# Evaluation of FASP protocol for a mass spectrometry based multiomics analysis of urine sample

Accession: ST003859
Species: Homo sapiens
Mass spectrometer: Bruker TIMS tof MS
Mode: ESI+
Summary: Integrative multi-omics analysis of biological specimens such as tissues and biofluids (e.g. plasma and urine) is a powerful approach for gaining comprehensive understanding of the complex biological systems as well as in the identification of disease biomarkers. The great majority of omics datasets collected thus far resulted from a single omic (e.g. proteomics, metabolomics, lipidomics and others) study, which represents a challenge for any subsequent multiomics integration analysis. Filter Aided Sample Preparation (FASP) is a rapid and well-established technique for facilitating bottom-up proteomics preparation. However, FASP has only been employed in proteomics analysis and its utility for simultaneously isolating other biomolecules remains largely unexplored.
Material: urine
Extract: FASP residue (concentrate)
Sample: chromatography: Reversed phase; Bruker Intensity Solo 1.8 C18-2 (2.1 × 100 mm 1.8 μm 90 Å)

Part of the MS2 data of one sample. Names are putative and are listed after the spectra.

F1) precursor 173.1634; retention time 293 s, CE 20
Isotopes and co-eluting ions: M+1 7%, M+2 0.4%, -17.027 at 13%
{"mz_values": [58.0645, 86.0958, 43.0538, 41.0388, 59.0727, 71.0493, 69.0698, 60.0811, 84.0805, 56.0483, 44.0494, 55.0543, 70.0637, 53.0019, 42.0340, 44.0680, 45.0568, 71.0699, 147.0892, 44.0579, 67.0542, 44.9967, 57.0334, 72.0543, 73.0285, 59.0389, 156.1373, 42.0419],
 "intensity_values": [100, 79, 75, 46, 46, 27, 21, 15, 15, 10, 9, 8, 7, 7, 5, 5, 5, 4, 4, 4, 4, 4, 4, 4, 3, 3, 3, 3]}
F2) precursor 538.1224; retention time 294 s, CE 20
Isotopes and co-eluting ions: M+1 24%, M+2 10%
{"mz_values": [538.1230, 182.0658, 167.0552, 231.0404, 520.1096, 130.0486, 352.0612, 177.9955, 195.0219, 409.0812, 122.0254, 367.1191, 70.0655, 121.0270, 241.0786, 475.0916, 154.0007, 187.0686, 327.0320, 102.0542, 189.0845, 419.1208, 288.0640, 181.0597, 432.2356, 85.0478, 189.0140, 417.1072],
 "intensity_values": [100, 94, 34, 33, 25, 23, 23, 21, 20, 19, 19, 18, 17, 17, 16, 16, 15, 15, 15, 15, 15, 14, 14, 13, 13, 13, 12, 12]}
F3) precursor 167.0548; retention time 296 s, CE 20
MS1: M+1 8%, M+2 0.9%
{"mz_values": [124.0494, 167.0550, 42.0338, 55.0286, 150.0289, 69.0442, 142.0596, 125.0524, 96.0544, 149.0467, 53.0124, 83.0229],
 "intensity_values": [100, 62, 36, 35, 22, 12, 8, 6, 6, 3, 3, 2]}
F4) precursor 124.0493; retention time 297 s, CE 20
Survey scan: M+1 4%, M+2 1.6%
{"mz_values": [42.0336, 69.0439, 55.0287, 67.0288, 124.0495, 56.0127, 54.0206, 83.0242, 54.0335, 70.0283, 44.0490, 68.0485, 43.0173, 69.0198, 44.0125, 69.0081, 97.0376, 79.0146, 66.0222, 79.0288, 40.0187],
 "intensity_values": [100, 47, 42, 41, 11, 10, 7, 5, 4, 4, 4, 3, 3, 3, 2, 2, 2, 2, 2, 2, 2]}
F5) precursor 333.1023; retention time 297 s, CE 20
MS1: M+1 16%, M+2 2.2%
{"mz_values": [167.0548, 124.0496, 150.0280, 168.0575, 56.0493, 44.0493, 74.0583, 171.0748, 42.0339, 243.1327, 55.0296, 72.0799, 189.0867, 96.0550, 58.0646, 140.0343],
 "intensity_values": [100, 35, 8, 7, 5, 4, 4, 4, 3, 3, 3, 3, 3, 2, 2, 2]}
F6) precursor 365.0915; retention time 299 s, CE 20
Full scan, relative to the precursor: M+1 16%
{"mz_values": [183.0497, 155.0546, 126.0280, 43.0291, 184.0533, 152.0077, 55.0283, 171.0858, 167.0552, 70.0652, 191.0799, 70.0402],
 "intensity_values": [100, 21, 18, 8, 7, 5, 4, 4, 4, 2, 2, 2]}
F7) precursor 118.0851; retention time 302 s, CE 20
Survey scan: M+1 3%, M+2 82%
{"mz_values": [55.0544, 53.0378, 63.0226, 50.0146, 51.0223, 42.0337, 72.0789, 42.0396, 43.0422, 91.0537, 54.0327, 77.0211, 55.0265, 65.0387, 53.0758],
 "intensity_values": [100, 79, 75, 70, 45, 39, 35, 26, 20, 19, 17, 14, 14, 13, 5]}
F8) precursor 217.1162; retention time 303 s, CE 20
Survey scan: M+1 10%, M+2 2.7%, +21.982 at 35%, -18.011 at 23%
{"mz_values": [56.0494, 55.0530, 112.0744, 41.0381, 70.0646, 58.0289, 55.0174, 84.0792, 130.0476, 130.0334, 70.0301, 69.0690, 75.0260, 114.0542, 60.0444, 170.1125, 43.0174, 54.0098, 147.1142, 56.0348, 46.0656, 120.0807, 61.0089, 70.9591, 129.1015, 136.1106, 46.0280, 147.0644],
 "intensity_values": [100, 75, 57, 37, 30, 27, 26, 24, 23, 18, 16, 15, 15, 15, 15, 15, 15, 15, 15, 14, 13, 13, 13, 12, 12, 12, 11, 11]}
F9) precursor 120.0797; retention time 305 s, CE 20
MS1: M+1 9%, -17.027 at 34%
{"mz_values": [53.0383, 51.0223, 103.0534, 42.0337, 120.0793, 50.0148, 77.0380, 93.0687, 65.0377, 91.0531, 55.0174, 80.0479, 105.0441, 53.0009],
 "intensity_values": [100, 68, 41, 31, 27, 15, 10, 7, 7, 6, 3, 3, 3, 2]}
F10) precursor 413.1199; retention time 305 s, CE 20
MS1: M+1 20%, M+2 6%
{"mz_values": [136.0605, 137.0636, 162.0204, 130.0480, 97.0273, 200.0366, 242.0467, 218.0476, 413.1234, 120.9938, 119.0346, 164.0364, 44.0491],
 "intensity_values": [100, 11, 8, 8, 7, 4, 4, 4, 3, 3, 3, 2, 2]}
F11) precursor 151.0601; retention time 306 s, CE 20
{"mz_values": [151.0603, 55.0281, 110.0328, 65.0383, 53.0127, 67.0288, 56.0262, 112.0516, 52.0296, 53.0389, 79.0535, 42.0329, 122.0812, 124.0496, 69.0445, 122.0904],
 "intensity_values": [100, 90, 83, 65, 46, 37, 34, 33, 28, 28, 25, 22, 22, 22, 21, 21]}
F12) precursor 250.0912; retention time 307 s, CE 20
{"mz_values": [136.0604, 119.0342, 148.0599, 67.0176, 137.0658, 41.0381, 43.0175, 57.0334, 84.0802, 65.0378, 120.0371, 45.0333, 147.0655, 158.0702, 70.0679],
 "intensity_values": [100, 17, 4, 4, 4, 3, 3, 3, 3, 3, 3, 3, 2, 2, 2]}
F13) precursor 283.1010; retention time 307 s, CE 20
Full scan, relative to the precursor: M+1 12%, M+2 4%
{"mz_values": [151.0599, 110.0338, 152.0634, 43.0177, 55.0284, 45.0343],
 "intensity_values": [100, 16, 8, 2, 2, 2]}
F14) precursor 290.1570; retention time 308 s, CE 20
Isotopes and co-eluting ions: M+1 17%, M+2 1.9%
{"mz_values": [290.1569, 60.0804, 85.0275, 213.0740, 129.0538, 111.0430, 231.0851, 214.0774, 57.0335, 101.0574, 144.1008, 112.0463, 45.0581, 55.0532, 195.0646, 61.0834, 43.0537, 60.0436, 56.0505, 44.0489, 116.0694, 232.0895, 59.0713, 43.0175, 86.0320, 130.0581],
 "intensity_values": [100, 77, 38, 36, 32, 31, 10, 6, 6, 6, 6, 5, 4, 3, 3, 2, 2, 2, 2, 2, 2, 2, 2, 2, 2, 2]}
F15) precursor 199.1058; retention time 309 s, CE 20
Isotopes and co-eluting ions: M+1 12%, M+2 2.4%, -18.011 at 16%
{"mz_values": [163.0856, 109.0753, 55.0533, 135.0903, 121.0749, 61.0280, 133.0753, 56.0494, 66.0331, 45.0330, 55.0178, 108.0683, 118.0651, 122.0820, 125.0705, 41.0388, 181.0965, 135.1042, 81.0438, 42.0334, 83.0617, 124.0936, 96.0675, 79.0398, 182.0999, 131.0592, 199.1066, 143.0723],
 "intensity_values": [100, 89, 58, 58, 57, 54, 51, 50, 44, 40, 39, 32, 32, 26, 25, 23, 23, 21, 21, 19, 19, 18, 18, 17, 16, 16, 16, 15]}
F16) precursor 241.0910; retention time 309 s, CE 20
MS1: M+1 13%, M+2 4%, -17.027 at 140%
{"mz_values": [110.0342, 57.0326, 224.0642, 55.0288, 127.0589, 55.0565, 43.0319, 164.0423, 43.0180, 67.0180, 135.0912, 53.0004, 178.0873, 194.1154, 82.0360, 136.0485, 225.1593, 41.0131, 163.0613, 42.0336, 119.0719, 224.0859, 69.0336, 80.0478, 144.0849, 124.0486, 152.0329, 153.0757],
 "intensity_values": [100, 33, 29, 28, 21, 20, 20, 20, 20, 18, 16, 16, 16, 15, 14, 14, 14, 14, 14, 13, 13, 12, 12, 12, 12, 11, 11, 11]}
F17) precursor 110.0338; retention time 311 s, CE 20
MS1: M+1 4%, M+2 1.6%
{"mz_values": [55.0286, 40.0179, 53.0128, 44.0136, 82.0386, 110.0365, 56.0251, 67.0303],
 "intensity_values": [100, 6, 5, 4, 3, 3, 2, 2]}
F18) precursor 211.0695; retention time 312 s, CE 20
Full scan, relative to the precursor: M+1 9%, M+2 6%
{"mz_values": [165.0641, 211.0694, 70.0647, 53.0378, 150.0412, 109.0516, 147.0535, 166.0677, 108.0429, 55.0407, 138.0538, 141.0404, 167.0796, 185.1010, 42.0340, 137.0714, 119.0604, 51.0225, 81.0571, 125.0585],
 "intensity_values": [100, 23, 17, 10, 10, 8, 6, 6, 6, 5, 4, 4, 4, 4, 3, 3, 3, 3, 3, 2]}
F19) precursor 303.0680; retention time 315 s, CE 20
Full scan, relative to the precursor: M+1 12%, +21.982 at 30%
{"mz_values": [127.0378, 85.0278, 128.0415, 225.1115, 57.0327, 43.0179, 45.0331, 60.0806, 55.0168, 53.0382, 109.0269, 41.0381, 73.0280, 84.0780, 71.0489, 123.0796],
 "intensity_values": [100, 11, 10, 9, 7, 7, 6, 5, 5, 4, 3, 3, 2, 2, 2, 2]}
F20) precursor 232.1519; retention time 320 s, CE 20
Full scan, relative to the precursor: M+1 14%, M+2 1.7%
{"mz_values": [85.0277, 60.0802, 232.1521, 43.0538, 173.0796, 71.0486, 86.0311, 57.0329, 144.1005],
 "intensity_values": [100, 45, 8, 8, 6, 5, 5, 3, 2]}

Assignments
F1 (173.1634): Ion formula C9H21N2O+; adduct and structure open. Confidence 0.98.
Assigned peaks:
86.0958 C5H12N+ (C4H9NO lost)
84.0805 C5H10N+ (C4H11NO lost)
71.0493 C4H7O+
70.0637 C4H8N+
69.0698 C5H9+
60.0811 C3H10N+
58.0645 C3H8N+
56.0483 C3H6N+
55.0543 C4H7+
53.0019 C3HO+
44.0494 C2H6N+
43.0538 C3H7+
42.0340 C2H4N+
41.0388 C3H5+
F2 (538.1224): Best formula C24H17F2N7O6 as [M+H]+; not identified further.
Assigned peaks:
538.1230 C24H18F2N7O6+ (precursor)
475.0916 C23H13F2N6O4+ (CH5NO2 lost)
417.1072 C21H14FN6O3+
241.0786 C8H11N5O4+•
187.0686 C5H9N5O3+•
182.0658 C6H8N5O2+
167.0552 C6H7N4O2+
130.0486 C5H8NO3+
121.0270 C7H5O2+
102.0542 C4H8NO2+
70.0655 C4H8N+
F3 (167.0548): Ion formula C6H7N4O2+; adduct and structure open. Likely class: Imidazopyrimidines. Possibly an in-source product of F2.
Assigned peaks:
167.0550 C6H7N4O2+ (precursor)
150.0289 C6H4N3O2+ (NH3 lost)
124.0494 C5H6N3O+ (HNCO lost)
96.0544 C4H6N3+ (C2HNO2 lost)
69.0442 C3H5N2+ (C3H2N2O2 lost)
55.0286 C2H3N2+
42.0338 C2H4N+
F4 (124.0493): Likely formula C5H5N3O ([M+H]+, ion C5H6N3O+). Confidence 0.98.
Assigned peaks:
124.0495 C5H6N3O+ (precursor)
83.0242 C3H3N2O+ (C2H3N lost)
70.0283 C3H4NO+ (C2H2N2 lost)
69.0439 C3H5N2+ (C2HNO lost)
67.0288 C3H3N2+ (C2H3NO lost)
56.0127 C2H2NO+ (C3H4N2 lost)
55.0287 C2H3N2+ (C3H3NO lost)
54.0335 C3H4N+ (C2H2N2O lost)
42.0336 C2H4N+ (C3H2N2O lost)
F5 (333.1023): Ion formula C12H13N8O4+; adduct and structure open. Likely class: Imidazopyrimidines.
Assigned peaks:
167.0548 C6H7N4O2+
150.0280 C6H4N3O2+
124.0496 C5H6N3O+
56.0493 C3H6N+
44.0493 C2H6N+
F6 (365.0915): Ion formula C12H13N8O6+; adduct and structure open. Likely class: Imidazopyrimidines.
Assigned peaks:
183.0497 C6H7N4O3+
126.0280 C4H4N3O2+
F7 (118.0851): Ion formula C5H12NO2+; adduct and structure open.
Assigned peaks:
65.0387 C5H5+ (2 H2O + NH3 lost)
55.0544 C4H7+ (CH5NO2 lost)
54.0327 C3H4N+ (C2H8O2 lost)
53.0378 C4H5+ (CH7NO2 lost)
51.0223 C4H3+ (CH9NO2 lost)
50.0146 C4H2+•
42.0337 C2H4N+ (C3H8O2 lost)
F8 (217.1162): Ion formula C9H17N2O4+; adduct and structure open.
Assigned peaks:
147.0644 C6H11O4+ (C3H6N2 lost)
129.1015 C6H13N2O+ (C3H4O3 lost)
120.0807 C8H10N+ (CH7NO4 lost)
114.0542 C5H8NO2+
112.0744 C6H10NO+
84.0792 C5H10N+
70.0646 C4H8N+
69.0690 C5H9+
60.0444 C2H6NO+
58.0289 C2H4NO+
56.0494 C3H6N+
55.0530 C4H7+
55.0174 C3H3O+
46.0656 C2H8N+
46.0280 CH4NO+
43.0174 C2H3O+
41.0381 C3H5+
F9 (120.0797): Ion formula C8H10N+; adduct and structure open. Confidence 1.00.
Assigned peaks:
120.0793 C8H10N+ (precursor)
103.0534 C8H7+ (NH3 lost)
93.0687 C7H9+ (HCN lost)
91.0531 C7H7+ (CH3N lost)
77.0380 C6H5+ (C2H5N lost)
65.0377 C5H5+ (C3H5N lost)
53.0383 C4H5+ (C4H5N lost)
51.0223 C4H3+ (C4H7N lost)
50.0148 C4H2+•
42.0337 C2H4N+ (C6H6 lost)
F10 (413.1199): Likely formula C15H20N6O6S ([M+H]+, ion C15H21N6O6S+). Likely class: 5'-deoxyribonucleosides. Confidence 0.98.
Structure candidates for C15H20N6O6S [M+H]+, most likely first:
CC(=O)NC(CSCC1OC(n2cnc3c(N)ncnc32)C(O)C1O)C(=O)O (in silico), p=22%
other, p=78%
Assigned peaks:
413.1234 C15H21N6O6S+ (precursor)
242.0467 C10H12NO4S+
200.0366 C8H10NO3S+
162.0204 C5H8NO3S+
136.0605 C5H6N5+
130.0480 C5H8NO3+
97.0273 C5H5O2+
F11 (151.0601): Ion formula C6H7N4O+; adduct and structure open. Confidence 0.99.
Assigned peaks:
151.0603 C6H7N4O+ (precursor)
124.0496 C5H6N3O+ (HCN lost)
69.0445 C3H5N2+ (C3H2N2O lost)
67.0288 C3H3N2+ (C3H4N2O lost)
55.0281 C2H3N2+ (C4H4N2O lost)
53.0389 C4H5+ (C2H2N4O lost)
53.0127 C2HN2+ (C4H6N2O lost)
42.0329 C2H4N+
F12 (250.0912): Level 4: C10H12N5O3+.
Assigned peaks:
148.0599 C6H6N5+
136.0604 C5H6N5+
119.0342 C5H3N4+
F13 (283.1010): C11H14N4O5, seen as [M+H]+. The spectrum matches 1-Methylinosine, c1nc2c(ncn2C2OC(CO)C(O)C2O)c(=O)n1C (MSI level 2). Compound class: Nucleosides, nucleotides, and analogues > Purine nucleosides.
Assigned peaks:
151.0599 C6H7N4O+ (piece *n1cnc2c(=O)n(C)cnc21)
110.0338 C4H4N3O+
55.0284 C2H3N2+
F14 (290.1570): Fragments are those of a acylcarnitine. Mass fits CAR 6:1;O2, C13H23NO6, as [M+H]+.
Assigned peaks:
290.1569 C13H24NO6+ (precursor)
231.0851 C10H15O6+ (C3H9N lost)
213.0740 C10H13O5+ (C3H11NO lost)
144.1008 C7H14NO2+
129.0538 C6H9O3+
111.0430 C6H7O2+
85.0275 C4H5O2+
60.0804 C3H10N+
57.0335 C3H5O+
F15 (199.1058): Best ion formula, uncertain: C9H15N2O3+. Confidence 0.90.
Assigned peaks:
199.1066 C9H15N2O3+ (precursor)
181.0965 C9H13N2O2+ (H2O lost)
163.0856 C9H11N2O+ (2 H2O lost)
135.0903 C8H11N2+ (CH2O2 + H2O lost)
133.0753 C8H9N2+ (CH6O3 lost)
131.0592 C8H7N2+ (CH8O3 lost)
125.0705 C6H9N2O+ (C3H6O2 lost)
122.0820 C7H10N2+•
121.0749 C7H9N2+ (C2H6O3 lost)
118.0651 C8H8N+ (CH7NO3 lost)
109.0753 C6H9N2+ (C3H6O3 lost)
108.0683 C6H8N2+•
81.0438 C4H5N2+
66.0331 C4H4N+
61.0280 C2H5O2+
56.0494 C3H6N+
55.0533 C4H7+
55.0178 C3H3O+
45.0330 C2H5O+
42.0334 C2H4N+
41.0388 C3H5+
F16 (241.0910): Ion formula C9H13N4O4+; adduct and structure open.
Structure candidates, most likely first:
Acadesine, NC(=O)c1ncn(C2OC(CO)C(O)C2O)c1N as [M+H-H2O]+, p=30%
NC(=O)c1ncn2c1NCC1OC2C(O)C1O as [M+H]+, p=7%
C=C1OC(n2cnc(C(N)=O)c2N)C(O)C1O as [M+H]+ (in silico), p=3%
other, p=60%
Assigned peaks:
224.0642 C9H10N3O4+ (NH3 lost)
153.0757 C6H9N4O+ (C3H4O3 lost)
152.0329 C7H6NO3+ (C2H7N3O lost)
135.0912 C8H11N2+
119.0719 C8H9N+•
110.0342 C4H4N3O+
69.0336 C4H5O+
67.0180 C4H3O+
57.0326 C3H5O+
55.0288 C2H3N2+
43.0180 C2H3O+
42.0336 C2H4N+
F17 (110.0338): Ion formula C4H4N3O+; adduct and structure open. May be an in-source fragment. Confidence 1.00.
Assigned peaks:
55.0286 C2H3N2+ (C2HNO lost)
53.0128 C2HN2+ (C2H3NO lost)
40.0179 C2H2N+ (C2H2N2O lost)
F18 (211.0695): Ion formula C9H11N2O4+; adduct and structure open. Likely class: Carboxylic acids and derivatives.
Assigned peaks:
211.0694 C9H11N2O4+ (precursor)
165.0641 C8H9N2O2+ (CH2O2 lost)
147.0535 C8H7N2O+ (CH2O2 + H2O lost)
138.0538 C7H8NO2+ (C2H3NO2 lost)
108.0429 C6H6NO+
70.0647 C4H8N+
53.0378 C4H5+
F19 (303.0680): Likely formula C12H14O9 ([M+H]+, ion C12H15O9+). Likely class: Organooxygen compounds.
Assigned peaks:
127.0378 C6H7O3+
85.0278 C4H5O2+
57.0327 C3H5O+
55.0168 C3H3O+
53.0382 C4H5+
45.0331 C2H5O+
43.0179 C2H3O+
F20 (232.1519): Fragments are those of a acylcarnitine. Mass fits CAR 4:0, C11H21NO4, as [M+H]+. The spectrum gives chain length, not branching or attachment site.
Assigned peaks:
232.1521 C11H22NO4+ (precursor)
173.0796 C8H13O4+ (C3H9N lost)
85.0277 C4H5O2+
71.0486 C4H7O+
60.0802 C3H10N+
43.0538 C3H7+
